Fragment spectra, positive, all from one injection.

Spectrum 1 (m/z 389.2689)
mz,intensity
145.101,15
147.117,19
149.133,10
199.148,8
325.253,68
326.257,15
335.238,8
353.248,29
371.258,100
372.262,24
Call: Composition C24H37O4+; not identified further. Likely class: Steroids and steroid derivatives. (p = 1.00). Retention time: 3.8 min.
Peaks:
  145.101 C11H13+
  147.117 C11H15+
  149.133 C11H17+
  199.148 C15H19+ loss of C9H18O4
  325.253 C23H33O+ loss of CH2O2 + H2O
  335.238 C24H31O+ loss of 3 H2O
  353.248 C24H33O2+ loss of 2 H2O
  371.258 C24H35O3+ loss of H2O

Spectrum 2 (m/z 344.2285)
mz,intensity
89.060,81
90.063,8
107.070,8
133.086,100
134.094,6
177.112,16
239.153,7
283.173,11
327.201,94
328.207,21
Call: C14H30O8, seen as [M+NH4]+; assigned to heptaethylene glycol, OCCOCCOCCOCCOCCOCCOCCO. Likely class: Organooxygen compounds. (p = 0.93). Retention time: 2.3 min.
Possible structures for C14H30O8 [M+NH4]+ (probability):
  93% heptaethylene glycol, OCCOCCOCCOCCOCCOCCOCCO
  7% something else
Peaks:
  89.060 C4H9O2+ from *CCOCCO
  107.070 C4H11O3+ from *OCCOCCO
  133.086 C6H13O3+ from *CCOCCOCCO
  177.112 C8H17O4+ from *CCOCCOCCOCCO
  327.201 C14H31O8+ loss of NH3

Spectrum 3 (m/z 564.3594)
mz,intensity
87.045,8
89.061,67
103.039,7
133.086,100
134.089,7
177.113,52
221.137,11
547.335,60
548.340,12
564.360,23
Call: Formula C24H50O13, ion [M+NH4]+. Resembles dodecaethylene glycol (C(COCCOCCOCCOCCO)OCCOCCOCCOCCOCCOCCOCCO) but not peak for peak; possibly an isomer. (Organic oxygen compounds > Organooxygen compounds). Retention time: 2.6 min.
Peaks:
  87.045 C4H7O2+
  89.061 C4H9O2+
  133.086 C6H13O3+
  177.113 C8H17O4+
  547.335 C24H51O13+ loss of NH3
  564.360 C24H54NO13+ (precursor)

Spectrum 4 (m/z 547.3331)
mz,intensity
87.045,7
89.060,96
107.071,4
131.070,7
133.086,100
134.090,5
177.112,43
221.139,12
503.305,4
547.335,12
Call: Composition C24H51O13+; not identified further. Likely class: Organooxygen compounds. (p = 0.99). Retention time: 2.5 min.
Peaks:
  87.045 C4H7O2+
  89.060 C4H9O2+
  107.071 C4H11O3+
  131.070 C6H11O3+
  133.086 C6H13O3+
  177.112 C8H17O4+
  221.139 C10H21O5+
  547.335 C24H51O13+ (precursor)

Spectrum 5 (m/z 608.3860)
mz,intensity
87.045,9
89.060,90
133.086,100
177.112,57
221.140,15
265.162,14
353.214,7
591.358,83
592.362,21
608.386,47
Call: Tentative: HO-PEG13-OH (C26H54O14, [M+NH4]+), C(COCCOCCOCCO)OCCOCCOCCOCCOCCOCCOCCOCCOCCO, or a close isomer. Retention time: 2.6 min.
Peaks:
  87.045 C4H7O2+
  89.060 C4H9O2+
  133.086 C6H13O3+
  177.112 C8H17O4+
  221.140 C10H21O5+
  608.386 C26H58NO14+ (precursor)

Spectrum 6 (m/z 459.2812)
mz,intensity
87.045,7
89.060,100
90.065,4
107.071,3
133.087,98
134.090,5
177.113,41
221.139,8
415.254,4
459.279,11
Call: [M+H]+ of C20H42O11. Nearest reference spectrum decaethylene glycol, OCCOCCOCCOCCOCCOCCOCCOCCOCCOCCO; the fit is partial, so an isomer is as likely. Compound class: Organooxygen compounds. Retention time: 2.5 min.
Peaks:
  87.045 C4H7O2+
  89.060 C4H9O2+
  107.071 C4H11O3+
  133.087 C6H13O3+
  177.113 C8H17O4+
  221.139 C10H21O5+
  415.254 C18H39O10+ loss of C2H4O
  459.279 C20H43O11+ (precursor)

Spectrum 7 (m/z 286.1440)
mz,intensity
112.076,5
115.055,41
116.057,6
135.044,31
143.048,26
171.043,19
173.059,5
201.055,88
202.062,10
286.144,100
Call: Composition C17H20NO3+; not identified further. Likely class: Benzodioxoles. (p = 1.00). Retention time: 3.8 min.
Peaks:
  112.076 C6H10NO+ loss of C11H10O2
  115.055 C9H7+ loss of C8H13NO3
  135.044 C8H7O2+ loss of C9H13NO
  173.059 C11H9O2+ loss of C6H11NO
  201.055 C12H9O3+ loss of C5H11N
  202.062 C12H10O3+•
  286.144 C17H20NO3+ (precursor)

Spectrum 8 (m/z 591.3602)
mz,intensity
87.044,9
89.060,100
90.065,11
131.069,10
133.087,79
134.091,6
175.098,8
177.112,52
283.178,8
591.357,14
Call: [M+H]+ of C26H54O14. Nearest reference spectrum HO-PEG13-OH, OCCOCCOCCOCCOCCOCCOCCOCCOCCOCCOCCOCCOCCO; the fit is partial, so an isomer is as likely. Co-elutes with scan 5, which gives this ion as a fragment: possibly formed in the source. Retention time: 2.6 min.
Peaks:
  87.044 C4H7O2+
  89.060 C4H9O2+
  133.087 C6H13O3+
  175.098 C8H15O4+
  177.112 C8H17O4+
  591.357 C26H55O14+ (precursor)

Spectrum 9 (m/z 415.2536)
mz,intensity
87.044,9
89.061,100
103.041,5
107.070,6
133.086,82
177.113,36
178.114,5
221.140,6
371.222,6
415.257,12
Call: C18H38O10, [M+H]+: Nonaethylene glycol or an isomer (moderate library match). OCCOCCOCCOCCOCCOCCOCCOCCOCCO. Class: Organooxygen compounds. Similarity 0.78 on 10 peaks. Retention time: 2.4 min.
Peaks:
  87.044 C4H7O2+
  89.061 C4H9O2+
  107.070 C4H11O3+
  133.086 C6H13O3+
  177.113 C8H17O4+
  221.140 C10H21O5+ loss of C8H18O5
  415.257 C18H39O10+ (precursor)

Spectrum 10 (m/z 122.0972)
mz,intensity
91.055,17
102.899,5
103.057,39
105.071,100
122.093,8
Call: Composition C8H12N+; not identified further. (p = 1.00). Retention time: 0.7 min.
Peaks:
  91.055 C7H7+ loss of CH5N
  105.071 C8H9+ loss of NH3

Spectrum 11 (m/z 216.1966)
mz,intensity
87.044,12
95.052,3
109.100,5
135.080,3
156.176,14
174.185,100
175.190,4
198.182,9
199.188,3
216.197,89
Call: C12H26NO2+; most likely C12H25NO2 as [M+H]+. No structure assigned. Likely class: Carboxylic acids and derivatives. (p = 0.98). Retention time: 3.3 min.
Possible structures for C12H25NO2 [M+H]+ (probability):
  20% CCCCCCCCN(CCO)C(C)=O (in silico)
  80% something else
Peaks:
  87.044 C4H7O2+ loss of C8H19N
  109.100 C8H13+ loss of C4H13NO2
  156.176 C10H22N+ loss of C2H4O2
  174.185 C10H24NO+ loss of C2H2O
  216.197 C12H26NO2+ (precursor)

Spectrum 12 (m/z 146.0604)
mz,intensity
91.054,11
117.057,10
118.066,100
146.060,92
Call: Composition C9H8NO+; not identified further. (p = 1.00). Retention time: 2.7 min.
Peaks:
  91.054 C7H7+ loss of C2HNO
  118.066 C8H8N+ loss of CO
  146.060 C9H8NO+ (precursor)

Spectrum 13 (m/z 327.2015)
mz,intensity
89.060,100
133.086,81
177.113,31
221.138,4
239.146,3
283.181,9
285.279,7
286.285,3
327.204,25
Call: heptaethylene glycol, OCCOCCOCCOCCOCCOCCOCCO or a close isomer (C14H30O8, [M+H]+). Likely class: Organooxygen compounds. (p = 0.97). Retention time: 2.3 min.
Possible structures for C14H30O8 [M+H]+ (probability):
  48% heptaethylene glycol, OCCOCCOCCOCCOCCOCCOCCO
  52% something else
Peaks:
  89.060 C4H9O2+
  133.086 C6H13O3+ loss of C8H18O5
  177.113 C8H17O4+ loss of C6H14O4
  221.138 C10H21O5+ loss of C4H10O3
  327.204 C14H31O8+ (precursor)

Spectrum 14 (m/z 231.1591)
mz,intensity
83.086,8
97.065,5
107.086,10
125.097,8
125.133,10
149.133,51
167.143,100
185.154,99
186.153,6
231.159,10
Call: C12H23O4+; most likely C12H22O4 as [M+H]+. No structure assigned. (p = 0.97). Retention time: 3.1 min.
Peaks:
  83.086 C6H11+ loss of C6H12O4
  97.065 C6H9O+ loss of C6H14O3
  107.086 C8H11+ loss of C4H12O4
  125.097 C8H13O+ loss of C4H10O3
  125.133 C9H17+ loss of C3H6O4
  149.133 C11H17+ loss of CH6O4
  167.143 C11H19O+ loss of CH2O2 + H2O
  185.154 C11H21O2+ loss of CH2O2
  231.159 C12H23O4+ (precursor)

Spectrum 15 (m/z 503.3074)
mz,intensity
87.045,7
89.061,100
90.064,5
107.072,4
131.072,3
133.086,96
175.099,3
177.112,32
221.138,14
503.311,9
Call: [M+H]+ of undecaethylene glycol (C22H46O12); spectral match. C(COCCOCCOCCOCCOCCOCCOCCOCCO)OCCOCCO. Belongs to Organic oxygen compounds > Organooxygen compounds. Retention time: 2.5 min.
Peaks:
  87.045 C4H7O2+
  89.061 C4H9O2+ from *CCOCCO
  107.072 C4H11O3+ from *OCCOCCO
  133.086 C6H13O3+ from *CCOCCOCCO
  177.112 C8H17O4+ from *CCOCCOCCOCCO
  221.138 C10H21O5+ from *CCOCCOCCOCCOCCO
  503.311 C22H47O12+ (precursor)

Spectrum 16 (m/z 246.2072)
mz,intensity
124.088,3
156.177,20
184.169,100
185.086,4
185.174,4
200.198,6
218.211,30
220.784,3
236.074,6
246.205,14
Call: C13H28NO3+; most likely C13H27NO3 as [M+H]+. No structure assigned. (p = 0.97). Retention time: 3.3 min.
Possible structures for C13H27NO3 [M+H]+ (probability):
  16% CCCCCCCCN(C=O)CCOCCO (in silico)
  84% something else
Peaks:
  184.169 C11H22NO+ loss of C2H6O2
  218.211 C12H28NO2+ loss of CO
  246.205 C13H28NO3+ (precursor)

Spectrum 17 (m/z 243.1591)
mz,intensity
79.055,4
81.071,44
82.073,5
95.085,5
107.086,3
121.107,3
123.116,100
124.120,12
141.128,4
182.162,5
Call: C13H23O4+; most likely C13H22O4 as [M+H]+. No structure assigned. (p = 0.90). Retention time: 3.6 min.
Peaks:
  81.071 C6H9+ loss of C7H14O4
  95.085 C7H11+ loss of C6H12O4
  123.116 C9H15+ loss of C4H8O4
  141.128 C9H17O+ loss of C4H6O3

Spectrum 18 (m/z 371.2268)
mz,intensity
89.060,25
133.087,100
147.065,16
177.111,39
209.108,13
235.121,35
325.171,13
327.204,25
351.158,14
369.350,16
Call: Composition C16H35O9+; not identified further. (p = 0.94). Retention time: 2.3 min.
Peaks:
  89.060 C4H9O2+
  133.087 C6H13O3+
  147.065 C6H11O4+
  177.111 C8H17O4+ loss of C8H18O5
  327.204 C14H31O8+ loss of C2H4O

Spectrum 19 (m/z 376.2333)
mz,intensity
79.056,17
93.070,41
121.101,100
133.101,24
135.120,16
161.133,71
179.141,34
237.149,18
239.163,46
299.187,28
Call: C18H34NO7+; most likely C18H30O7 as [M+NH4]+. No structure assigned. Another ion of the same compound would help confirm this. (p = 0.90). Retention time: 3.3 min.
Peaks:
  93.070 C7H9+
  121.101 C9H13+
  133.101 C10H13+
  161.133 C12H17+
  299.187 C16H27O5+ loss of C2H7NO2

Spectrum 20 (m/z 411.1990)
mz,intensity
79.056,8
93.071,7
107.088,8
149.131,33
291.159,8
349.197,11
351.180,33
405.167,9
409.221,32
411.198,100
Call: C19H32NaO8+; most likely C19H32O8 as [M+Na]+. No structure assigned. Likely class: Carboxylic acids and derivatives. (p = 0.91). Retention time: 3.8 min.
Peaks:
  93.071 C7H9+
  411.198 C19H32NaO8+ (precursor)

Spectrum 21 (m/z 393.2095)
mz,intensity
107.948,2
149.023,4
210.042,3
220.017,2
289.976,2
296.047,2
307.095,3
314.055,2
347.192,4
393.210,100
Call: No annotation. Retention time: 0.9 min.

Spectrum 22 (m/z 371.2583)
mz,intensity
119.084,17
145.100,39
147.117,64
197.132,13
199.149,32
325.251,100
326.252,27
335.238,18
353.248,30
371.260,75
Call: Composition C24H35O3+; not identified further. Likely class: Steroids and steroid derivatives. (p = 1.00). Retention time: 3.8 min.
Peaks:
  147.117 C11H15+
  197.132 C15H17+ loss of C9H18O3
  199.149 C15H19+ loss of C9H16O3
  325.251 C23H33O+ loss of CH2O2
  335.238 C24H31O+ loss of 2 H2O
  353.248 C24H33O2+ loss of H2O
  371.260 C24H35O3+ (precursor)

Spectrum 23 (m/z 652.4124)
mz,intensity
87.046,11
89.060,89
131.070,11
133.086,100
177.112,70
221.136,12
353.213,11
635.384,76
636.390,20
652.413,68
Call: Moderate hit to HO-PEG14-OH, OCCOCCOCCOCCOCCOCCOCCOCCOCCOCCOCCOCCOCCOCCO; C28H58O15 as [M+NH4]+. The formula is firmer than the structure. Retention time: 2.6 min.
Peaks:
  89.060 C4H9O2+
  131.070 C6H11O3+
  133.086 C6H13O3+
  177.112 C8H17O4+
  353.213 C23H29O3+
  652.413 C28H62NO15+ (precursor)

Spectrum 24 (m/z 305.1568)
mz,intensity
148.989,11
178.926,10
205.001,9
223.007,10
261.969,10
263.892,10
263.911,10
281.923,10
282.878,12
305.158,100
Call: Not annotated. Retention time: 0.8 min.

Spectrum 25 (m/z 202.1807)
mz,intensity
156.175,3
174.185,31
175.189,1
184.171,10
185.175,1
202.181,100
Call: C11H24NO2+; most likely C11H23NO2 as [M+H]+. No structure assigned. (p = 0.97). Retention time: 3.2 min.
Possible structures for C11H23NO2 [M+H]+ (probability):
  18% CCCCCCCCN(C=O)CCO (in silico)
  82% something else
Peaks:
  156.175 C10H22N+ loss of CH2O2
  174.185 C10H24NO+ loss of CO
  184.171 C11H22NO+ loss of H2O
  202.181 C11H24NO2+ (precursor)

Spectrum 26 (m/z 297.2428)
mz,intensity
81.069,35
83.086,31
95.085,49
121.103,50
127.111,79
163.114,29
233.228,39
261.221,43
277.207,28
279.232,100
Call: Composition C18H33O3+; not identified further. (p = 1.00). Retention time: 3.6 min.
Peaks:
  81.069 C6H9+
  83.086 C6H11+
  95.085 C7H11+
  127.111 C8H15O+ loss of C10H18O2
  233.228 C17H29+ loss of CH2O2 + H2O
  261.221 C18H29O+ loss of 2 H2O
  279.232 C18H31O2+ loss of H2O

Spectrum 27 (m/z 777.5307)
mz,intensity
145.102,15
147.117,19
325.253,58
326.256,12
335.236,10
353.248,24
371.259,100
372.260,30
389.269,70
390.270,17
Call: Composition C48H73O8+; not identified further. Likely class: Steroids and steroid derivatives. (p = 1.00). Retention time: 3.8 min.
Peaks:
  145.102 C11H13+
  147.117 C11H15+
  325.253 C23H33O+
  335.236 C24H31O+
  353.248 C24H33O2+
  371.259 C24H35O3+
  389.269 C24H37O4+

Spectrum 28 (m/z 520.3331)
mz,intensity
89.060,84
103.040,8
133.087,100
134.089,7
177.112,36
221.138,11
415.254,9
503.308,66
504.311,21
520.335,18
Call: Tentative: undecaethylene glycol (C22H46O12, [M+NH4]+), OCCOCCOCCOCCOCCOCCOCCOCCOCCOCCOCCO, or a close isomer. (Organic oxygen compounds / Organooxygen compounds). Retention time: 2.5 min.
Peaks:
  89.060 C4H9O2+
  133.087 C6H13O3+
  177.112 C8H17O4+
  221.138 C10H21O5+
  503.308 C22H47O12+ loss of NH3
  520.335 C22H50NO12+ (precursor)

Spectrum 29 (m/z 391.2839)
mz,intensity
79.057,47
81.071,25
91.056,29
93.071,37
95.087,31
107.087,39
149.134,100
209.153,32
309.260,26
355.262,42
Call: Composition C24H39O4+; not identified further. (p = 0.99). Retention time: 3.7 min.
Peaks:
  81.071 C6H9+
  93.071 C7H9+
  95.087 C7H11+
  107.087 C8H11+
  149.134 C11H17+
  209.153 C13H21O2+ loss of C11H18O2
  309.260 C23H33+ loss of CH6O4
  355.262 C24H35O2+ loss of 2 H2O

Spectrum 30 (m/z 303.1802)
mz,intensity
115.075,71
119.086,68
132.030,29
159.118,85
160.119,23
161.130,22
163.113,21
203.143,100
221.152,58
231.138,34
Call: Composition C15H27O6+; not identified further. (p = 0.90). Retention time: 2.6 min.
Peaks:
  115.075 C6H11O2+ loss of C9H16O4
  119.086 C9H11+ loss of C6H16O6
  159.118 C12H15+ loss of C3H12O6
  163.113 C11H15O+ loss of C4H12O5
  203.143 C14H19O+ loss of CH8O5
  231.138 C15H19O2+ loss of H8O4

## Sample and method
Sample origin: Homo sapiens
MS platform: maXis
Preparation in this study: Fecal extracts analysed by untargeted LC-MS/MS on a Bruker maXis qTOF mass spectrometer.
Material: feces
Method: maXis qTOF LC-MS/MS
Plant types per week: fewer than 5
Dataset: Feature-Based Molecular Networking Workshop - American Gut subset with metadata for plant consumption
Keywords: AMG, workshop, feature-based molecular networking
